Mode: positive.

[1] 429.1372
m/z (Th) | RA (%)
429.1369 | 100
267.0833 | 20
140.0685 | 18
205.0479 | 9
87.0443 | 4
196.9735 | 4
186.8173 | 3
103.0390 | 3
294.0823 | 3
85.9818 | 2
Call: C17H26NaO11+; most likely C17H26O11 as [M+Na]+. No structure assigned. Retention 24 s.
Peaks:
  87.0443: C4H7O2+
  103.0390: C4H7O3+
  205.0479: C9H10NaO4+
  267.0833: C11H16NaO6+
  429.1369: precursor

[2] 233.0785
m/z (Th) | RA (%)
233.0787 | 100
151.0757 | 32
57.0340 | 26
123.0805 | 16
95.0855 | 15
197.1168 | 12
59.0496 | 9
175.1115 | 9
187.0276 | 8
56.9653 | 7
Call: C11H14NaO4+; most likely C11H14O4 as [M+Na]+. No structure assigned. Retention 160 s.
Possible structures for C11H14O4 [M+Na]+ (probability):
  COc1ccc(CCC(=O)O)cc1OC: 0.20
  other: 0.80
Peaks:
  57.0340: C3H5O+
  59.0496: C3H7O+
  95.0855: C7H11+
  123.0805: C8H11O+
  151.0757: C9H11O2+ (C2H3NaO2 lost)
  233.0787: precursor

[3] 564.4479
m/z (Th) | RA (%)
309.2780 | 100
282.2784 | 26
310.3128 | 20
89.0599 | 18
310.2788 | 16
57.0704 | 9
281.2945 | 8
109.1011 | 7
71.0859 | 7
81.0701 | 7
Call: Composition C30H62NO8+; not identified further. Likely class: Fatty Acyls. Retention 322 s.
Peaks:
  57.0704: C4H9+
  71.0859: C5H11+
  81.0701: C6H9+
  109.1011: C8H13+
  282.2784: C18H36NO+
  309.2780: C20H37O2+

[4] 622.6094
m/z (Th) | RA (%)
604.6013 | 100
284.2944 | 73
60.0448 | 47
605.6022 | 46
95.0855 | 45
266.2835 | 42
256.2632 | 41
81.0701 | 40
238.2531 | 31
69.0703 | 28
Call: [M+H]+ of Cer 40:1;O2, C40H79NO3. Retention 344 s.
Peaks:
  60.0448: C2H6NO+
  69.0703: C5H9+
  81.0701: C6H9+
  95.0855: C7H11+
  238.2531: C16H32N+
  256.2632: C16H34NO+
  266.2835: C18H36N+
  284.2944: C18H38NO+
  604.6013: C40H78NO2+ (H2O lost)

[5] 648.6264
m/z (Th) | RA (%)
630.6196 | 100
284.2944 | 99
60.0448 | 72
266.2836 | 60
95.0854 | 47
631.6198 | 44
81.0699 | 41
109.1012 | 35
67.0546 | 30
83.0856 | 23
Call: Composition C42H82NO3+; not identified further. Retention 346 s.
Peaks:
  60.0448: C2H6NO+
  67.0546: C5H7+
  81.0699: C6H9+
  83.0856: C6H11+
  95.0854: C7H11+
  109.1012: C8H13+
  266.2836: C18H36N+
  284.2944: C18H38NO+
  630.6196: C42H80NO2+ (H2O lost)

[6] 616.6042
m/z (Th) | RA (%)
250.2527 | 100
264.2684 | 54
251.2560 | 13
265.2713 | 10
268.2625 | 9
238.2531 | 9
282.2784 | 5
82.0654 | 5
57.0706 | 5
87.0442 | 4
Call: Level 3: Cer 41:2;O2 | C41H79NO3 | [M+H-H2O]+. Only the total of carbons and double bonds is known. Retention 347 s.
Peaks:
  57.0706: C4H9+
  82.0654: C5H8N+
  87.0442: C4H7O2+
  238.2531: C16H32N+
  250.2527: C17H32N+
  264.2684: C18H34N+
  268.2625: C17H34NO+
  282.2784: C18H36NO+

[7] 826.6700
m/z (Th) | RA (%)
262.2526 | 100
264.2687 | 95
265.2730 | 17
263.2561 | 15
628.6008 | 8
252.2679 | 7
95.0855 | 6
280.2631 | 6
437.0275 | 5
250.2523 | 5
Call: C48H92NO9+; most likely C48H91NO9 as [M+H]+. No structure assigned. Retention 362 s.
Peaks:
  95.0855: C7H11+
  250.2523: C17H32N+
  252.2679: C17H34N+
  262.2526: C18H32N+
  264.2687: C18H34N+
  280.2631: C18H34NO+
  628.6008: C42H78NO2+

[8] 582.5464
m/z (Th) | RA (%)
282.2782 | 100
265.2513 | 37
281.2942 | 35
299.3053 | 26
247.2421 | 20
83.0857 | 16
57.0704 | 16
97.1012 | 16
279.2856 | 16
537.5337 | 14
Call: Composition C36H72NO4+; not identified further. Likely class: Fatty Acyls. Retention 366 s.
Peaks:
  57.0704: C4H9+
  83.0857: C6H11+
  97.1012: C7H13+
  247.2421: C18H31+
  265.2513: C18H33O+
  282.2782: C18H36NO+

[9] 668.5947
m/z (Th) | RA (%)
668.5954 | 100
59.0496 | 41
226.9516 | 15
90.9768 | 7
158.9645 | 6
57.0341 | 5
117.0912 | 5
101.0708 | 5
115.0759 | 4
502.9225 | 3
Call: [M+Na]+ of Cer 42:3;O2, C42H79NO3. Another ion of the same compound would help confirm this. Retention 427 s.
Peaks:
  57.0341: C3H5O+
  59.0496: C3H7O+
  115.0759: C6H11O2+
  117.0912: C6H13O2+
  668.5954: precursor

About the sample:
Sample origin: Homo sapiens
Instrument: Q Exactive
Extract: ethanol-water (9:1)
Method: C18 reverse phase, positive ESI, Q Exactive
Time: day 8
Material: feces
